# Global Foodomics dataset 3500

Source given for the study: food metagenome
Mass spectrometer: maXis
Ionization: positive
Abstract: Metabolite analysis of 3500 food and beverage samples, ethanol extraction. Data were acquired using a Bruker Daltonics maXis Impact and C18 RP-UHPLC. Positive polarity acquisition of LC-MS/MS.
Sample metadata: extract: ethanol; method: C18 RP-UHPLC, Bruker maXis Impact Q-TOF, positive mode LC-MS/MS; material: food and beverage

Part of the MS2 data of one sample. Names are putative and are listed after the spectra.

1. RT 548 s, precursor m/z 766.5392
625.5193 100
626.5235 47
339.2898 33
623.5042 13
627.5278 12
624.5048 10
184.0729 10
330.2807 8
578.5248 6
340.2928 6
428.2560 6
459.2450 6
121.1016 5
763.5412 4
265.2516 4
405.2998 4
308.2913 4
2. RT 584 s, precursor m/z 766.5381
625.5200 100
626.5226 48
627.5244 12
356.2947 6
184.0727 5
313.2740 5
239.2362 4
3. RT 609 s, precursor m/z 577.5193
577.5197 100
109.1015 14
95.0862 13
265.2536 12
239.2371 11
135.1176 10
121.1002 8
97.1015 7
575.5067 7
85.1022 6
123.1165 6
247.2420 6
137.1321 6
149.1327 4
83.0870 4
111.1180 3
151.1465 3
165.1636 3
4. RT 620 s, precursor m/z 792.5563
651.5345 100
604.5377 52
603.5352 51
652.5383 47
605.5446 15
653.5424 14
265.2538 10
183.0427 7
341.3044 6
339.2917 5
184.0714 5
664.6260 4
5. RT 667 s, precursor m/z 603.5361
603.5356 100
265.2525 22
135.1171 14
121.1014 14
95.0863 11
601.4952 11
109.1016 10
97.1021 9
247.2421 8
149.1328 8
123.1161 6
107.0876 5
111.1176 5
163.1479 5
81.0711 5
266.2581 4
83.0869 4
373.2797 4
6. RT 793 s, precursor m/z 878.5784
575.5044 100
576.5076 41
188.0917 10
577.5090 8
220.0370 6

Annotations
1 (766.5392): Composition C43H77NO8P+; not identified further.
Peaks: 625.5193 C41H69O4+ | 428.2560 C22H39NO5P+ | 405.2998 C25H41O4+ | 339.2898 C21H39O3+ | 330.2807 C22H36NO+ | 184.0729 C5H15NO4P+ | 121.1016 C9H13+
2 (766.5381): [M+H]+ of PE 38:5, C43H76NO8P (rule-based lipid annotation). Only the total of carbons and double bonds is known.
Peaks: 625.5200 C41H69O4+ | 356.2947 C24H38NO+ | 313.2740 C19H37O3+
3 (577.5193): Composition C37H69O4+; not identified further. Confidence 1.00.
Peaks: 577.5197 precursor | 265.2536 C18H33O+ | 247.2420 C18H31+ | 239.2371 C16H31O+ | 165.1636 C12H21+ | 149.1327 C11H17+ | 137.1321 C10H17+ | 135.1176 C10H15+ | 123.1165 C9H15+ | 111.1180 C8H15+ | 109.1015 C8H13+ | 97.1015 C7H13+ | 95.0862 C7H11+ | 85.1022 C6H13+
4 (792.5563): [M+H]+ of PE 40:6, C45H78NO8P (rule-based lipid annotation). Sum composition; the individual chains are not resolved.
Peaks: 603.5352 C39H71O4+ | 341.3044 C21H41O3+ | 265.2538 C18H33O+ | 183.0427 C5H12O5P+
5 (603.5361): Composition C39H71O4+; not identified further. Confidence 1.00.
Peaks: 603.5356 precursor | 265.2525 C18H33O+ | 247.2421 C18H31+ | 163.1479 C12H19+ | 149.1328 C11H17+ | 135.1171 C10H15+ | 123.1161 C9H15+ | 121.1014 C9H13+ | 111.1176 C8H15+ | 109.1016 C8H13+ | 97.1021 C7H13+ | 95.0863 C7H11+
6 (878.5784): Ion C45H85NO13P+, likely [M+H]+ of C45H84NO13P; structure open.
Peaks: 575.5044 C37H67O4+ | 220.0370 C7H11NO5P+ | 188.0917 C8H14NO4+
Possible structures for C45H84NO13P [M+H]+ (probability): CCCCCC=CCC=CCCCCCCCC(=O)OC(COC(=O)CCCCCCCCCCCCCCC)COP(=O)(O)OCCNCC1(O)OCC(O)C(O)C1O 30% | something else 70%
